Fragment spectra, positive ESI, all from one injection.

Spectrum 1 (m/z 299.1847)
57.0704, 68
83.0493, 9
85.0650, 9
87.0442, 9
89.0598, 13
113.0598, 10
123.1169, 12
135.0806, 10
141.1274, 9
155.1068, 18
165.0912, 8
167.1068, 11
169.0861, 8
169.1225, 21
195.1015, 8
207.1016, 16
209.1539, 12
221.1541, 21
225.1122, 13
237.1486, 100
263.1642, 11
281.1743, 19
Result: Best ion formula, uncertain: C16H27O5+. Confidence 0.51. Retention 211 s.
Annotated peaks: m/z 281.1743 C16H25O4+ | m/z 263.1642 C16H23O3+ | m/z 237.1486 C14H21O3+ | m/z 225.1122 C12H17O4+ | m/z 221.1541 C14H21O2+ | m/z 209.1539 C13H21O2+ | m/z 195.1015 C11H15O3+ | m/z 169.1225 C10H17O2+ | m/z 169.0861 C9H13O3+ | m/z 167.1068 C10H15O2+ | m/z 165.0912 C10H13O2+ | m/z 155.1068 C9H15O2+ | m/z 141.1274 C9H17O+ | m/z 135.0806 C9H11O+ | m/z 123.1169 C9H15+ | m/z 113.0598 C6H9O2+ | m/z 89.0598 C4H9O2+ | m/z 87.0442 C4H7O2+ | m/z 85.0650 C5H9O+ | m/z 83.0493 C5H7O+ | m/z 57.0704 C4H9+

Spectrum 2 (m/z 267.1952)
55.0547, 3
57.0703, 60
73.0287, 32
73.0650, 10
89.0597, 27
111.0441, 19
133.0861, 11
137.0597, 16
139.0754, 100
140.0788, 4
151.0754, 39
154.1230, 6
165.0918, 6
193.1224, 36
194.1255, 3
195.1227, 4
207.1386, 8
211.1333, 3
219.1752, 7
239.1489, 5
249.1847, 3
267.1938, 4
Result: Likely formula C16H26O3 ([M+H]+, ion C16H27O3+). Confidence 0.98. Retention 213 s.
Annotated peaks: m/z 267.1938 C16H27O3+ precursor | m/z 219.1752 C15H23O+ | m/z 207.1386 C13H19O2+ | m/z 193.1224 C12H17O2+ | m/z 165.0918 C10H13O2+ | m/z 151.0754 C9H11O2+ | m/z 139.0754 C8H11O2+ | m/z 137.0597 C8H9O2+ | m/z 111.0441 C6H7O2+ | m/z 73.0650 C4H9O+ | m/z 73.0287 C3H5O2+ | m/z 57.0703 C4H9+

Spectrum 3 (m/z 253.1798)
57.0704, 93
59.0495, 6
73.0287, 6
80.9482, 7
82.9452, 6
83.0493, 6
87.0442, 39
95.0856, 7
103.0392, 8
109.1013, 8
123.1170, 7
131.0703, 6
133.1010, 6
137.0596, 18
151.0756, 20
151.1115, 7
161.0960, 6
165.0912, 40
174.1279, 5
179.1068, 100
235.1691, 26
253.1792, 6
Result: Likely formula C15H24O3 ([M+H]+, ion C15H25O3+). Confidence 0.94. Retention 208 s.
Annotated peaks: m/z 253.1792 C15H25O3+ precursor | m/z 235.1691 C15H23O2+ | m/z 179.1068 C11H15O2+ | m/z 165.0912 C10H13O2+ | m/z 151.1115 C10H15O+ | m/z 151.0756 C9H11O2+ | m/z 137.0596 C8H9O2+ | m/z 133.1010 C10H13+ | m/z 131.0703 C6H11O3+ | m/z 123.1170 C9H15+ | m/z 109.1013 C8H13+ | m/z 103.0392 C4H7O3+ | m/z 95.0856 C7H11+ | m/z 87.0442 C4H7O2+ | m/z 83.0493 C5H7O+ | m/z 73.0287 C3H5O2+ | m/z 59.0495 C3H7O+ | m/z 57.0704 C4H9+

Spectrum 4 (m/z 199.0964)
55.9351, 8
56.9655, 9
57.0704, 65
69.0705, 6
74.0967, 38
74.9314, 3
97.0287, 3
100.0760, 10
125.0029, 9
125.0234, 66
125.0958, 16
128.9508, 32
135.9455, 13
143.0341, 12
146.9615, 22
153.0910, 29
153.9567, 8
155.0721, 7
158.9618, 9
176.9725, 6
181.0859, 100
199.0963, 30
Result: Ion formula C10H15O4+; adduct and structure open. Another ion of the same compound would help confirm this. Confidence 0.95. Retention 213 s.
Annotated peaks: m/z 199.0963 C10H15O4+ precursor | m/z 181.0859 C10H13O3+ | m/z 153.0910 C9H13O2+ | m/z 143.0341 C6H7O4+ | m/z 125.0958 C8H13O+ | m/z 125.0234 C6H5O3+ | m/z 69.0705 C5H9+ | m/z 57.0704 C4H9+

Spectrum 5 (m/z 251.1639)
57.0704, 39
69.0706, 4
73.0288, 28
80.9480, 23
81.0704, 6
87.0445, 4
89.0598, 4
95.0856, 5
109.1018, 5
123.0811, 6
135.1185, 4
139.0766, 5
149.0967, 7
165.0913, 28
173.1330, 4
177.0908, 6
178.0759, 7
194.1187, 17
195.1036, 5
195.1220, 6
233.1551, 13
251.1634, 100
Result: Ion formula C15H23O3+; adduct and structure open. Confidence 0.99. Retention 211 s.
Annotated peaks: m/z 251.1634 C15H23O3+ precursor | m/z 233.1551 C15H21O2+ | m/z 177.0908 C11H13O2+ | m/z 173.1330 C13H17+ | m/z 165.0913 C10H13O2+ | m/z 149.0967 C10H13O+ | m/z 123.0811 C8H11O+ | m/z 109.1018 C8H13+ | m/z 95.0856 C7H11+ | m/z 87.0445 C4H7O2+ | m/z 81.0704 C6H9+ | m/z 73.0288 C3H5O2+ | m/z 69.0706 C5H9+ | m/z 57.0704 C4H9+

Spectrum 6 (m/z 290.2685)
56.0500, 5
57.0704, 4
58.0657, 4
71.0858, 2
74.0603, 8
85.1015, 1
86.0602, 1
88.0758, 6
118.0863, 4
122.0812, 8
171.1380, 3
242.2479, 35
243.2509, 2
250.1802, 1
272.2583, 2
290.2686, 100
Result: Likely formula C16H35NO3 ([M+H]+, ion C16H36NO3+). Likely class: Organonitrogen compounds. Confidence 0.90. Retention 210 s.
Structure candidates for C16H35NO3 [M+H]+, most likely first: N,N-bis(2-hydroxyethyl)dodecan-1-amine oxide, CCCCCCCCCCCC[N+]([O-])(CCO)CCO: 49% | not listed: 51%
Annotated peaks: m/z 290.2686 C16H36NO3+ precursor | m/z 272.2583 C16H34NO2+ | m/z 242.2479 C15H32NO+ | m/z 122.0812 C4H12NO3+ | m/z 118.0863 C5H12NO2+ | m/z 88.0758 C4H10NO+ | m/z 74.0603 C3H8NO+ | m/z 71.0858 C5H11+ | m/z 58.0657 C3H8N+ | m/z 57.0704 C4H9+ | m/z 56.0500 C3H6N+

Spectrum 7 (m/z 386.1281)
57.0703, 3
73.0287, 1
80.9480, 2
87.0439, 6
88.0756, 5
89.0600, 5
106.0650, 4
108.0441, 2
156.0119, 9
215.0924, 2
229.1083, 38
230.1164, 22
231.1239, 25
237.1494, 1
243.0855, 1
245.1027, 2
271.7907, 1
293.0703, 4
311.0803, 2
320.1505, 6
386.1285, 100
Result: Likely formula C18H19N5O3S ([M+H]+, ion C18H20N5O3S+). Likely class: Benzene and substituted derivatives. Confidence 0.97. Retention 217 s.
Structure candidates for C18H19N5O3S [M+H]+, most likely first: Nc1ccc(S(=O)(=O)Nc2nc3ccccc3nc2N2CCOCC2)cc1: 11% | not listed: 89%
Annotated peaks: m/z 386.1285 C18H20N5O3S+ precursor | m/z 320.1505 C18H18N5O+ | m/z 293.0703 C12H13N4O3S+ | m/z 245.1027 C12H13N4O2+ | m/z 231.1239 C12H15N4O+ | m/z 229.1083 C12H13N4O+ | m/z 215.0924 C11H11N4O+ | m/z 156.0119 C6H6NO2S+ | m/z 108.0441 C6H6NO+ | m/z 106.0650 C7H8N+ | m/z 88.0756 C4H10NO+ | m/z 87.0439 C4H7O2+ | m/z 57.0703 C4H9+

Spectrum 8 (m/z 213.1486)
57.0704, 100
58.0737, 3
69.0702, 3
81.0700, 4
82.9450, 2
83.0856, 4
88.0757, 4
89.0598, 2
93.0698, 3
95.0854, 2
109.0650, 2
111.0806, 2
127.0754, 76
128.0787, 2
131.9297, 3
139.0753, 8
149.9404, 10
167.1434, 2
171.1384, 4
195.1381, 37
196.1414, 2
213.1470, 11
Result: Ion formula C12H21O3+; adduct and structure open. Confidence 1.00. Retention 208 s.
Annotated peaks: m/z 213.1470 C12H21O3+ precursor | m/z 195.1381 C12H19O2+ | m/z 139.0753 C8H11O2+ | m/z 127.0754 C7H11O2+ | m/z 83.0856 C6H11+ | m/z 57.0704 C4H9+

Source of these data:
Source given for the study: environmental samples
Instrument: Q Exactive
Study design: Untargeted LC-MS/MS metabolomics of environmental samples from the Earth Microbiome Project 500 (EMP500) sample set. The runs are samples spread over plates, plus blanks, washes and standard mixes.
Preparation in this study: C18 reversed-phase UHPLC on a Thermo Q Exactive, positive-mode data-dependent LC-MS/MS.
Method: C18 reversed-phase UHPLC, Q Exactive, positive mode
Dataset: EMP 500 Metabolomics
Tags: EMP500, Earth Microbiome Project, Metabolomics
